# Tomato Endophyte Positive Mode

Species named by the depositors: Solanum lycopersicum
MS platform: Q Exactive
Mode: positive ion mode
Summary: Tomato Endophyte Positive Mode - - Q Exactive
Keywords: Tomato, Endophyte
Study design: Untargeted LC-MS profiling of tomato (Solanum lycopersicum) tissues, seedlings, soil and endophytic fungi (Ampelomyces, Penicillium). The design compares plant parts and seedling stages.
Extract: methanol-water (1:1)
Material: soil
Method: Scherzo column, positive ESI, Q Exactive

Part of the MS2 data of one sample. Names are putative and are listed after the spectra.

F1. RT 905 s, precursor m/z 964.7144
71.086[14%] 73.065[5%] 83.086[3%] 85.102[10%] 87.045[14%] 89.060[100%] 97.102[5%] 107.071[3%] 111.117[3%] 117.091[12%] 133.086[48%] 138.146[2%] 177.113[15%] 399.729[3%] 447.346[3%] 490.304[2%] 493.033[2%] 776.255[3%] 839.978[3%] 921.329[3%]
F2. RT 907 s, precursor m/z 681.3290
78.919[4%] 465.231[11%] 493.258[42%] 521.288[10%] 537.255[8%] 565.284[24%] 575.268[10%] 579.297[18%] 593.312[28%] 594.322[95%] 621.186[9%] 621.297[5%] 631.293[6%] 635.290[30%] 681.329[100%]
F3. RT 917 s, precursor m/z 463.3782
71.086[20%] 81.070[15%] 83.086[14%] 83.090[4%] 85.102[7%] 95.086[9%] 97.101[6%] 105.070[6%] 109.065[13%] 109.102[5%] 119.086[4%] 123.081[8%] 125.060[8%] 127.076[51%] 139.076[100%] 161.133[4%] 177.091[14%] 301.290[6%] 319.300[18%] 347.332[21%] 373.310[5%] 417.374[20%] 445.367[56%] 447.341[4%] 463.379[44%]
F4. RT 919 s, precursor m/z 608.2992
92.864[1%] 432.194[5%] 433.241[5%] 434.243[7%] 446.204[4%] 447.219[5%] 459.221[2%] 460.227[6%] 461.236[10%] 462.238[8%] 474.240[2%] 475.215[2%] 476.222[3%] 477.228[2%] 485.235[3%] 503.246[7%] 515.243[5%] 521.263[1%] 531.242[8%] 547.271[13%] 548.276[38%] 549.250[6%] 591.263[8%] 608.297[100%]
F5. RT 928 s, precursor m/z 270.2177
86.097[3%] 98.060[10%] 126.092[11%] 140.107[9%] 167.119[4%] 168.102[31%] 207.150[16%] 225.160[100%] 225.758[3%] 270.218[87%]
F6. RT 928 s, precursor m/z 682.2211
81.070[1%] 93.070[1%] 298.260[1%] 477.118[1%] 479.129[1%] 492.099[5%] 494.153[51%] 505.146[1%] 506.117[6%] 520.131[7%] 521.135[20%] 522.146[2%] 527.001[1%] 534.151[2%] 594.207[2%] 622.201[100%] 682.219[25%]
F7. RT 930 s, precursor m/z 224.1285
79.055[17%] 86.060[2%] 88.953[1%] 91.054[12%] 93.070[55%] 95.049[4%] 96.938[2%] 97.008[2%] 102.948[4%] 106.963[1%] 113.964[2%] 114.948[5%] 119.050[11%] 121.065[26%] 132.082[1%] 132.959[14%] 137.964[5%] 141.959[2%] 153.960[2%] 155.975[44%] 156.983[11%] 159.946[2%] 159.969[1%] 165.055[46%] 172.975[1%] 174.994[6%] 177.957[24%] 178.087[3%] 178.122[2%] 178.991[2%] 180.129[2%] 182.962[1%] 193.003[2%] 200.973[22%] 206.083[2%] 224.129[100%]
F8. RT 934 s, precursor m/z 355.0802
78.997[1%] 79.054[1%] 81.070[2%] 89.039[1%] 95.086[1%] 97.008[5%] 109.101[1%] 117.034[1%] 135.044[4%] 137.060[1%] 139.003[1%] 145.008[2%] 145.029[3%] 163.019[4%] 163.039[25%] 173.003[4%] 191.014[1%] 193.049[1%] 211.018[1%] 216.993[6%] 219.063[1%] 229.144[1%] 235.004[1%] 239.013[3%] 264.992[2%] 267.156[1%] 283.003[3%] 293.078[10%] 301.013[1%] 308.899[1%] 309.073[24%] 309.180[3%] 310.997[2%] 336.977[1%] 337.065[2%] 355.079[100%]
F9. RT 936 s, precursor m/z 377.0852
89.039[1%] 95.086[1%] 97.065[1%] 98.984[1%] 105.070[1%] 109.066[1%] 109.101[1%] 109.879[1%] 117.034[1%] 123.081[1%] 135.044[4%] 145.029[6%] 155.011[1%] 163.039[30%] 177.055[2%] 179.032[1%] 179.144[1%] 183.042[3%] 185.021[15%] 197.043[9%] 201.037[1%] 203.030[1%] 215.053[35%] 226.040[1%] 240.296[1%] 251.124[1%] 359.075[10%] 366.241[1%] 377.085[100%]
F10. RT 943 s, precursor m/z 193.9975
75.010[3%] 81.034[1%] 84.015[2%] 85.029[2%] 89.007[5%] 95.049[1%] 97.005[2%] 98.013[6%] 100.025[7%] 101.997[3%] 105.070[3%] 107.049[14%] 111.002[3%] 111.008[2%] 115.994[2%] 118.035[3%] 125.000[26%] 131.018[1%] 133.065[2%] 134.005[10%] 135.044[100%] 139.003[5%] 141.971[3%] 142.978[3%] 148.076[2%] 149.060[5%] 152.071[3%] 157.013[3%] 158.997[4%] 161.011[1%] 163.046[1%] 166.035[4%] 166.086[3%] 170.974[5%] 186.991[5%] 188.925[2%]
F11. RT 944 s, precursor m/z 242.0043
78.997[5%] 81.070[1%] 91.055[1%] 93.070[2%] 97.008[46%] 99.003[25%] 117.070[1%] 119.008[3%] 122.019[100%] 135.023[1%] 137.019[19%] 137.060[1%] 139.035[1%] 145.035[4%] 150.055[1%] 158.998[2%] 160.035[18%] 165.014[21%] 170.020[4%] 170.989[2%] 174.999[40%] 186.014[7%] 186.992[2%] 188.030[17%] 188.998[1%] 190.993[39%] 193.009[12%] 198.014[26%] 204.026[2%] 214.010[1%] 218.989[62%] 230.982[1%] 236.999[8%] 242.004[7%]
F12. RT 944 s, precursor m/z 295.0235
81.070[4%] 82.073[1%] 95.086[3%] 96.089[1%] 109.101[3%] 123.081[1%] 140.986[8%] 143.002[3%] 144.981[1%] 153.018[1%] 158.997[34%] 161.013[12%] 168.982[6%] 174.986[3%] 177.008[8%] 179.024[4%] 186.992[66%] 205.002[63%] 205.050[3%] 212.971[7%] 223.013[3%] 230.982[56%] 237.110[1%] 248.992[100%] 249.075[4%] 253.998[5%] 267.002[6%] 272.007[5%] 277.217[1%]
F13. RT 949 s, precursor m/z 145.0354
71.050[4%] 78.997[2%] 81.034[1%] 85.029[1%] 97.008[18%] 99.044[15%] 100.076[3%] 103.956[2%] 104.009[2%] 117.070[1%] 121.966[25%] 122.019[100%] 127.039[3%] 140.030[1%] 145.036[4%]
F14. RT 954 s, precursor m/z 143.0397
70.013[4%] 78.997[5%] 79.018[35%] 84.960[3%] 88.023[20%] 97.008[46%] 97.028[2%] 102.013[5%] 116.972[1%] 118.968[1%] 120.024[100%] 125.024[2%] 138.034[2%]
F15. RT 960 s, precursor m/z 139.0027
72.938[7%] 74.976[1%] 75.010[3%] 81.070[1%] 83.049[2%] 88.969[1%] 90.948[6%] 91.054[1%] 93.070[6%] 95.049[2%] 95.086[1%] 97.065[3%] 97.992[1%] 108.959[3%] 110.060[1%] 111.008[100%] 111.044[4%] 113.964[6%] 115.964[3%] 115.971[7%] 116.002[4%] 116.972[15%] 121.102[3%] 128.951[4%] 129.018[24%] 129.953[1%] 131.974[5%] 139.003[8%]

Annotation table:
F1 (964.7144): C48H102NO17+; most likely C48H98O17 as [M+NH4]+. No structure assigned.
Chance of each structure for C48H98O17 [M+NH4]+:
  CCCCCCCCCCCCCCCCOCCOCCOCCOCCOCCOCCOCCOCCOCCOCCOCCOCCOCCOCCOCCOCCO 0.30
  none of these 0.70
Assigned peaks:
  71.086: C5H11+
  73.065: C4H9O+
  85.102: C6H13+
  87.045: C4H7O2+
  89.060: C4H9O2+
  97.102: C7H13+
  117.091: C6H13O2+
  133.086: C6H13O3+
  177.113: C8H17O4+
F2 (681.3290): Not annotated.
F3 (463.3782): Ion formula probably C29H51O4+. (p = 0.58).
Assigned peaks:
  71.086: C5H11+
  81.070: C6H9+
  83.086: C6H11+
  85.102: C6H13+
  95.086: C7H11+
  97.101: C7H13+
  105.070: C8H9+
  109.065: C7H9O+
  109.102: C8H13+
  119.086: C9H11+
  123.081: C8H11O+
  125.060: C7H9O2+
  127.076: C7H11O2+
  139.076: C8H11O2+
  161.133: C12H17+
  177.091: C11H13O2+
  301.290: C22H37+
  319.300: C22H39O+
  347.332: C24H43O+
  373.310: C25H41O2+ loss of C4H10O2
  417.374: C28H49O2+ loss of CH2O2
  445.367: C29H49O3+ loss of H2O
  463.379: C29H51O4+ precursor
F4 (608.2992): Unassigned.
F5 (270.2177): C14H28N3O2+; most likely C14H27N3O2 as [M+H]+. No structure assigned. (p = 0.90).
Assigned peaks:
  98.060: C5H8NO+
  126.092: C7H12NO+
  140.107: C8H14NO+
  168.102: C9H14NO2+
  207.150: C12H19N2O+ loss of C2H9NO
  225.160: C12H21N2O2+ loss of C2H7N
  270.218: C14H28N3O2+ precursor
F6 (682.2211): Not annotated.
F7 (224.1285): Ion formula C12H18NO3+; adduct and structure open.
Assigned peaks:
  79.055: C6H7+
  91.054: C7H7+
  93.070: C7H9+
  95.049: C6H7O+
  119.050: C8H7O+
  121.065: C8H9O+
  165.055: C9H9O3+ loss of C3H9N
  178.087: C10H12NO2+ loss of C2H6O
  224.129: C12H18NO3+ precursor
F8 (355.0802): Unassigned.
F9 (377.0852): Chlorogenic Acid, C16H18O9, [M+Na]+, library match (level 2). SMILES O=C(C=Cc1ccc(O)c(O)c1)OC1CC(O)(C(=O)O)CC(O)C1O. Belongs to Organic oxygen compounds / Organooxygen compounds.
Assigned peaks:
  163.039: C9H7O3+ caffeoyl acylium
  185.021: C9H6NaO3+
  197.043: C7H10NaO5+
  215.053: C7H12NaO6+
  359.075: C16H16NaO8+ loss of H2O
  377.085: C16H18NaO9+ precursor
F10 (193.9975): Not annotated.
F11 (242.0043): Not annotated.
F12 (295.0235): Not annotated.
F13 (145.0354): No confident match or formula.
F14 (143.0397): No annotation.
F15 (139.0027): Ion formula C6H3O4+; adduct and structure open.
Chance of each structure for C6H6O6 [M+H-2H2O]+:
  Aconitic acid, O=C(O)C=C(CC(=O)O)C(=O)O 0.30
  2,4-dioxohexanedioic acid, O=C(O)CC(=O)CC(=O)C(=O)O (in silico) 0.03
  none of these 0.67
Assigned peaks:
  111.008: C5H3O3+ loss of CO
  139.003: C6H3O4+ precursor
